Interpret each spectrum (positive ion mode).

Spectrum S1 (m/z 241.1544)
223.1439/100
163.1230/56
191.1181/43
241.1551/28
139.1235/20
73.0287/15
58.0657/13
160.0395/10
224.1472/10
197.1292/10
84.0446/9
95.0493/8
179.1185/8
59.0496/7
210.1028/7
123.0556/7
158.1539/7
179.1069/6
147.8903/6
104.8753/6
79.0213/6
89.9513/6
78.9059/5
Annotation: Ion formula probably C12H21N2O3+. tR 130 s.
Candidates for C12H20N2O3 [M+H]+, with the chance of each: Neohydroxyaspergillic Acid, CC(C)Cc1ncc(C(O)C(C)C)n(O)c1=O (0.11); other (0.89)
Fragment ions: m/z 241.1551 precursor; m/z 223.1439 C12H19N2O2+ loss of H2O; m/z 197.1292 C10H17N2O2+ loss of C2H4O; m/z 191.1181 C11H15N2O+ loss of CH6O2; m/z 179.1185 C10H15N2O+ loss of C2H6O2; m/z 179.1069 C11H15O2+ loss of CH6N2O; m/z 163.1230 C10H15N2+ loss of C2H6O3; m/z 158.1539 C9H20NO+ loss of C3HNO2; m/z 139.1235 C8H15N2+; m/z 123.0556 C6H7N2O+; m/z 95.0493 C6H7O+; m/z 84.0446 C4H6NO+; m/z 73.0287 C3H5O2+; m/z 59.0496 C3H7O+; m/z 58.0657 C3H8N+

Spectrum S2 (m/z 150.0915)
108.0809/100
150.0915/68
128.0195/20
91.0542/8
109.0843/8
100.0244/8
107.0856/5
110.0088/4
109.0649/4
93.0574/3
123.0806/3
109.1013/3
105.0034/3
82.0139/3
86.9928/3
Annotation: Ion C9H12NO+, likely [M+H]+ of C9H11NO; structure open. tR 147 s.
Candidates for C9H11NO [M+H]+, with the chance of each: 4`-Methylacetanilide, CC(=O)Nc1ccc(C)cc1 (0.09); 2`-Methylacetanilide, CC(=O)Nc1ccccc1C (0.03); other (0.88)
Fragment ions: m/z 150.0915 precursor; m/z 108.0809 C7H10N+ loss of C2H2O; m/z 107.0856 C8H11+ loss of HNCO; m/z 91.0542 C7H7+ loss of C2H5NO

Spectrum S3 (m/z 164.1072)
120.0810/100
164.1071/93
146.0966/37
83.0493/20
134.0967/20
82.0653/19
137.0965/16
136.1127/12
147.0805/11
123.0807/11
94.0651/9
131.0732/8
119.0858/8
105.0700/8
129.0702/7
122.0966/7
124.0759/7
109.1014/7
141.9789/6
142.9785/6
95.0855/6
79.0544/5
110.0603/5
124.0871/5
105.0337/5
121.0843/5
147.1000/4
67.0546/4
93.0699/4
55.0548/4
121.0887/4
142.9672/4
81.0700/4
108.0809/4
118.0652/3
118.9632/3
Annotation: Ion C10H14NO+, likely [M+H]+ of C10H13NO; structure open. tR 127 s.
Fragment ions: m/z 164.1071 precursor; m/z 147.0805 C10H11O+ loss of NH3; m/z 146.0966 C10H12N+ loss of H2O; m/z 137.0965 C9H13O+ loss of HCN; m/z 136.1127 C9H14N+ loss of CO; m/z 134.0967 C9H12N+ loss of CH2O; m/z 129.0702 C10H9+ loss of H2O + NH3; m/z 124.0759 C7H10NO+ loss of C3H4; m/z 123.0807 C8H11O+ loss of C2H3N; m/z 122.0966 C8H12N+ loss of C2H2O; m/z 120.0810 C8H10N+ loss of C2H4O; m/z 119.0858 C9H11+ loss of CH3NO; m/z 110.0603 C6H8NO+ loss of C4H6; m/z 109.1014 C8H13+ loss of C2HNO; m/z 105.0700 C8H9+ loss of C2H5NO; m/z 105.0337 C7H5O+ loss of C3H9N; m/z 95.0855 C7H11+ loss of C3H3NO; m/z 94.0651 C6H8N+ loss of C4H6O; m/z 93.0699 C7H9+ loss of C3H5NO; m/z 83.0493 C5H7O+ loss of C5H7N; m/z 82.0653 C5H8N+ loss of C5H6O; m/z 79.0544 C6H7+ loss of C4H7NO; m/z 67.0546 C5H7+ loss of C5H7NO

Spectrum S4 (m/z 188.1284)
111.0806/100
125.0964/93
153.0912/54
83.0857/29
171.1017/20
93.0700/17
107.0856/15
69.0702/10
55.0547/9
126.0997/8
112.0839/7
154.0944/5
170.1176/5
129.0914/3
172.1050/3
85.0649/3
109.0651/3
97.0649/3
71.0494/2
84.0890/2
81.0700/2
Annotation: Ion formula C9H18NO3+; adduct and structure open. tR 152 s.
Fragment ions: m/z 171.1017 C9H15O3+ loss of NH3; m/z 170.1176 C9H16NO2+ loss of H2O; m/z 153.0912 C9H13O2+ loss of H2O + NH3; m/z 125.0964 C8H13O+ loss of CH5NO2; m/z 111.0806 C7H11O+ loss of C2H7NO2; m/z 107.0856 C8H11+ loss of CH7NO3; m/z 93.0700 C7H9+ loss of C2H9NO3; m/z 83.0857 C6H11+; m/z 69.0702 C5H9+; m/z 55.0547 C4H7+

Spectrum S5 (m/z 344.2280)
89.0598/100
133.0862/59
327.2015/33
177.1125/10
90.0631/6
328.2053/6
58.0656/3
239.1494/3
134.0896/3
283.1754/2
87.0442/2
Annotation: [M+NH4]+ of C14H30O8: heptaethylene glycol, OCCOCCOCCOCCOCCOCCOCCO. Class: Organooxygen compounds. tR 133 s.
Candidates for C14H30O8 [M+NH4]+, with the chance of each: heptaethylene glycol, OCCOCCOCCOCCOCCOCCOCCO (0.96); other (0.04)
Fragment ions: m/z 327.2015 C14H31O8+ loss of NH3; m/z 177.1125 C8H17O4+ (piece *CCOCCOCCOCCO); m/z 133.0862 C6H13O3+ (piece *CCOCCOCCO); m/z 89.0598 C4H9O2+ (piece *CCOCCO)

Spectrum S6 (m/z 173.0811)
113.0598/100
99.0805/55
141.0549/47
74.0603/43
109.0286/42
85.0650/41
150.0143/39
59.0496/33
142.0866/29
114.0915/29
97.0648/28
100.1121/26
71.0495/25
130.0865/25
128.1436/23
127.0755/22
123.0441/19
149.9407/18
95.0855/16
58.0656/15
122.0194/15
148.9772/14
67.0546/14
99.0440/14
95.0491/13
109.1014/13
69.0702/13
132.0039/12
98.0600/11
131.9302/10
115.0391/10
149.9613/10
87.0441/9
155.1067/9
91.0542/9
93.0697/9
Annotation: Ion formula C8H13O4+; adduct and structure open. tR 131 s.
Candidates for C8H12O4 [M+H]+, with the chance of each: dimethyl cyclobutane-1,2-dicarboxylate, COC(=O)C1CCC1C(=O)OC (0.06); methyl 6,8-dioxabicyclo[3.2.1]octane-1-carboxylate, COC(=O)C12CCCC(OC1)O2 (0.05); methyl 3,4-dimethyl-2-oxooxolane-3-carboxylate, COC(=O)C1(C)C(=O)OCC1C (0.04); other (0.85)
Fragment ions: m/z 141.0549 C7H9O3+ loss of CH4O; m/z 127.0755 C7H11O2+ loss of CH2O2; m/z 123.0441 C7H7O2+ loss of CH6O2; m/z 115.0391 C5H7O3+ loss of C3H6O; m/z 113.0598 C6H9O2+ loss of C2H4O2; m/z 109.0286 C6H5O2+ loss of C2H8O2; m/z 99.0805 C6H11O+ loss of C2H2O3; m/z 99.0440 C5H7O2+ loss of C3H6O2; m/z 97.0648 C6H9O+ loss of C2H4O3; m/z 95.0855 C7H11+ loss of CH2O4; m/z 95.0491 C6H7O+ loss of C2H6O3; m/z 93.0697 C7H9+ loss of CH4O4; m/z 91.0542 C7H7+ loss of CH6O4; m/z 87.0441 C4H7O2+ loss of C4H6O2; m/z 85.0650 C5H9O+ loss of C3H4O3; m/z 71.0495 C4H7O+; m/z 69.0702 C5H9+; m/z 67.0546 C5H7+; m/z 59.0496 C3H7O+

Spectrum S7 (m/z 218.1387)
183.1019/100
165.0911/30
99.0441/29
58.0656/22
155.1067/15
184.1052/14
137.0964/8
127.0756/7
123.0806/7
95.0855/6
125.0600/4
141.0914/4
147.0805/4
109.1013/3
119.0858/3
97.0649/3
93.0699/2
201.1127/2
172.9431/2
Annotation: Ion formula C10H20NO4+; adduct and structure open. tR 132 s.
Fragment ions: m/z 183.1019 C10H15O3+ loss of H2O + NH3; m/z 165.0911 C10H13O2+ loss of 2 H2O + NH3; m/z 155.1067 C9H15O2+ loss of CH5NO2; m/z 141.0914 C8H13O2+ loss of C2H7NO2; m/z 137.0964 C9H13O+ loss of CH7NO3; m/z 127.0756 C7H11O2+ loss of C3H9NO2; m/z 125.0600 C7H9O2+ loss of C3H11NO2; m/z 123.0806 C8H11O+ loss of C2H9NO3; m/z 99.0441 C5H7O2+; m/z 95.0855 C7H11+

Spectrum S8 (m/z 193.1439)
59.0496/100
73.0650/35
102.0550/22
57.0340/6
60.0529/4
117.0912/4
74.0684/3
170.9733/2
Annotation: Ion C9H21O4+, likely [M+H]+ of C9H20O4; structure open. Class: Organooxygen compounds. tR 136 s.
Fragment ions: m/z 73.0650 C4H9O+; m/z 59.0496 C3H7O+; m/z 57.0340 C3H5O+

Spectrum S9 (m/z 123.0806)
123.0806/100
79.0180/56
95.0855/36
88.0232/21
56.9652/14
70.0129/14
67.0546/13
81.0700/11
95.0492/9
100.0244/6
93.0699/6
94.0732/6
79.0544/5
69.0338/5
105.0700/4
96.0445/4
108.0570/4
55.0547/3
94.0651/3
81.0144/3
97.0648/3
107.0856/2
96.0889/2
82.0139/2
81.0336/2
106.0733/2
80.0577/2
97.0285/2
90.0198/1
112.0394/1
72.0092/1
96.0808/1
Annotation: Ion C8H11O+, likely [M+H]+ of C8H10O; structure open. tR 153 s.
Fragment ions: m/z 123.0806 precursor; m/z 105.0700 C8H9+ loss of H2O; m/z 97.0648 C6H9O+ loss of C2H2; m/z 95.0855 C7H11+ loss of CO; m/z 95.0492 C6H7O+ loss of C2H4; m/z 93.0699 C7H9+ loss of CH2O; m/z 81.0700 C6H9+ loss of C2H2O; m/z 79.0544 C6H7+ loss of C2H4O; m/z 79.0180 C5H3O+ loss of C3H8; m/z 69.0338 C4H5O+ loss of C4H6; m/z 67.0546 C5H7+ loss of C3H4O; m/z 55.0547 C4H7+ loss of C4H4O

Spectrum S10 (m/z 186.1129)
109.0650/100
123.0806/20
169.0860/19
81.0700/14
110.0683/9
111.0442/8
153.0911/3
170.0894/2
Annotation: Ion C9H16NO3+, likely [M+NH4]+ of C9H12O3; structure open. tR 141 s.
Candidates for C9H12O3 [M+NH4]+, with the chance of each: 3-methyl-2-(3-oxobutyl)-2H-furan-5-one, CC(=O)CCC1OC(=O)C=C1C (0.08); 3,5-dimethyl-5-(2-oxopropyl)furan-2-one, CC(=O)CC1(C)C=C(C)C(=O)O1 (0.03); other (0.89)
Fragment ions: m/z 169.0860 C9H13O3+ loss of NH3; m/z 123.0806 C8H11O+ loss of CH5NO2; m/z 111.0442 C6H7O2+ loss of C3H9NO; m/z 109.0650 C7H9O+ loss of C2H7NO2; m/z 81.0700 C6H9+

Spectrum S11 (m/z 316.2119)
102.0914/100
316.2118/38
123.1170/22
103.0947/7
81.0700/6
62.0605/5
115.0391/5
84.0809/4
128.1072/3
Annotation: Ion C16H30NO5+, likely [M+H]+ of C16H29NO5; structure open. tR 125 s.
Candidates for C16H29NO5 [M+H]+, with the chance of each: COC(=O)CCC(=O)OCCN1C(C)(C)CC(O)CC1(C)C (0.11); CC1(C)CC(OC(=O)CCCC(=O)O)CC(C)(C)N1CCO (in silico) (0.03); COC(=O)CCC(=O)OC1CC(C)(C)N(CCO)C(C)(C)C1 (in silico) (0.03); other (0.83)
Fragment ions: m/z 316.2118 precursor; m/z 123.1170 C9H15+; m/z 115.0391 C5H7O3+; m/z 102.0914 C5H12NO+; m/z 81.0700 C6H9+; m/z 62.0605 C2H8NO+

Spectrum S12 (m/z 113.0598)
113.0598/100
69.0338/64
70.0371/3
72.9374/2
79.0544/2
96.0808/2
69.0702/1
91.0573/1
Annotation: Ion formula C6H9O2+; adduct and structure open. tR 149 s.
Candidates for C6H10O3 [M+H-H2O]+, with the chance of each: (Hydroxyethyl)methacrylate, C=C(C)C(=O)OCCO (0.21); other (0.79)
Fragment ions: m/z 113.0598 precursor; m/z 69.0338 C4H5O+ loss of C2H4O

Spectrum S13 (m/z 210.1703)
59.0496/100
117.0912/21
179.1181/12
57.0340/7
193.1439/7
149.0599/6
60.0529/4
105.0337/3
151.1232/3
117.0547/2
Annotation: Ion C9H24NO4+, likely [M+NH4]+ of C9H20O4; structure open. tR 129 s.
Candidates for C9H20O4 [M+NH4]+, with the chance of each: 2-[2-(2-hydroxypropoxy)propoxy]propan-1-ol, CC(O)COC(C)COC(C)CO (0.08); 3-[3-(3-hydroxypropoxy)propoxy]propan-1-ol, OCCCOCCCOCCCO (0.08); other (0.84)
Fragment ions: m/z 193.1439 C9H21O4+ loss of NH3; m/z 117.0912 C6H13O2+ loss of C3H11NO2; m/z 59.0496 C3H7O+; m/z 57.0340 C3H5O+

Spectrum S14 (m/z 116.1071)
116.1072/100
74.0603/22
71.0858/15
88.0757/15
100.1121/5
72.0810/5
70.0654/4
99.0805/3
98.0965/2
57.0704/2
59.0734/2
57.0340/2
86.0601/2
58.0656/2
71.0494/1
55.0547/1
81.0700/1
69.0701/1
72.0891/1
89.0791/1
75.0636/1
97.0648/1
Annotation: Ion formula C6H14NO+; adduct and structure open. tR 145 s.
Fragment ions: m/z 116.1072 precursor; m/z 99.0805 C6H11O+ loss of NH3; m/z 98.0965 C6H12N+ loss of H2O; m/z 88.0757 C4H10NO+ loss of C2H4; m/z 86.0601 C4H8NO+ loss of C2H6; m/z 81.0700 C6H9+ loss of H2O + NH3; m/z 74.0603 C3H8NO+ loss of C3H6; m/z 72.0810 C4H10N+ loss of C2H4O; m/z 71.0858 C5H11+ loss of CH3NO; m/z 71.0494 C4H7O+ loss of C2H7N; m/z 70.0654 C4H8N+ loss of C2H6O; m/z 69.0701 C5H9+ loss of CH5NO; m/z 58.0656 C3H8N+ loss of C3H6O; m/z 57.0704 C4H9+ loss of C2H5NO; m/z 57.0340 C3H5O+ loss of C3H9N; m/z 55.0547 C4H7+ loss of C2H7NO

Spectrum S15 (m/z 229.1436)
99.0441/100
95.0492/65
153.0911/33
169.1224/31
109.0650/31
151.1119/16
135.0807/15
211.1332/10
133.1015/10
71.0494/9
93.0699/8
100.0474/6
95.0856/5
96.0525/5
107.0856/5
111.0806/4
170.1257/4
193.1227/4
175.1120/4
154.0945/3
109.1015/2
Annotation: Ion formula C12H21O4+; adduct and structure open. tR 137 s.
Fragment ions: m/z 211.1332 C12H19O3+ loss of H2O; m/z 169.1224 C10H17O2+ loss of C2H4O2; m/z 153.0911 C9H13O2+ loss of C3H8O2; m/z 151.1119 C10H15O+ loss of C2H6O3; m/z 135.0807 C9H11O+ loss of C3H10O3; m/z 133.1015 C10H13+ loss of C2H8O4; m/z 111.0806 C7H11O+; m/z 109.0650 C7H9O+; m/z 107.0856 C8H11+; m/z 99.0441 C5H7O2+; m/z 95.0856 C7H11+; m/z 95.0492 C6H7O+; m/z 93.0699 C7H9+; m/z 71.0494 C4H7O+

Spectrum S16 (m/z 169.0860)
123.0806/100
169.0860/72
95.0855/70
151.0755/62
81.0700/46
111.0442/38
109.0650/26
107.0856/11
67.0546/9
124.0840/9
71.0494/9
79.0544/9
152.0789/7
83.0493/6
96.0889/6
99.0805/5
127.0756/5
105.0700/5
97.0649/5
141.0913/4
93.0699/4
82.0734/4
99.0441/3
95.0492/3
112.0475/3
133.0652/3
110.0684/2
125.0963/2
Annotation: Ion formula C9H13O3+; adduct and structure open. tR 126 s.
Fragment ions: m/z 169.0860 precursor; m/z 151.0755 C9H11O2+ loss of H2O; m/z 141.0913 C8H13O2+ loss of CO; m/z 127.0756 C7H11O2+ loss of C2H2O; m/z 123.0806 C8H11O+ loss of CH2O2; m/z 111.0442 C6H7O2+ loss of C3H6O; m/z 109.0650 C7H9O+ loss of C2H4O2; m/z 107.0856 C8H11+ loss of CH2O3; m/z 105.0700 C8H9+ loss of CH2O2 + H2O; m/z 99.0805 C6H11O+ loss of C3H2O2; m/z 97.0649 C6H9O+ loss of C3H4O2; m/z 95.0855 C7H11+ loss of C2H2O3; m/z 83.0493 C5H7O+ loss of C4H6O2; m/z 81.0700 C6H9+ loss of C3H4O3; m/z 79.0544 C6H7+ loss of C3H6O3; m/z 71.0494 C4H7O+ loss of C5H6O2; m/z 67.0546 C5H7+

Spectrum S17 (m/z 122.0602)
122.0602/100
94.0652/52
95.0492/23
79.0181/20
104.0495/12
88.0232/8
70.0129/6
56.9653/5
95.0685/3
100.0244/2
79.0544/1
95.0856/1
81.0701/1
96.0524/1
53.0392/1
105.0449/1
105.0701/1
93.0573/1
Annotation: Ion formula C7H8NO+; adduct and structure open. tR 137 s.
Fragment ions: m/z 122.0602 precursor; m/z 104.0495 C7H6N+ loss of H2O; m/z 95.0492 C6H7O+ loss of HCN; m/z 94.0652 C6H8N+ loss of CO; m/z 79.0181 C5H3O+ loss of C2H5N

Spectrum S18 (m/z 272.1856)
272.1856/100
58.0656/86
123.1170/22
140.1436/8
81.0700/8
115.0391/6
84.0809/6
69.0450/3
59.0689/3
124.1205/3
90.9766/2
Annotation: Ion C14H26NO4+, likely [M+H]+ of C14H25NO4; structure open. Class: Fatty Acyls. tR 132 s.
Candidates for C14H25NO4 [M+H]+, with the chance of each: COC(=O)CCC(=O)OC1CC(C)(C)NC(C)(C)C1 (0.25); CC1(C)CC(OC(=O)CCCC(=O)O)CC(C)(C)N1 (0.23); CC(CC(=O)OC1CC(C)(C)NC(C)(C)C1)C(=O)O (0.04); other (0.48)
Fragment ions: m/z 272.1856 precursor; m/z 140.1436 C9H18N+; m/z 123.1170 C9H15+; m/z 115.0391 C5H7O3+; m/z 84.0809 C5H10N+; m/z 81.0700 C6H9+; m/z 58.0656 C3H8N+

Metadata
Sample: blank injection
Repository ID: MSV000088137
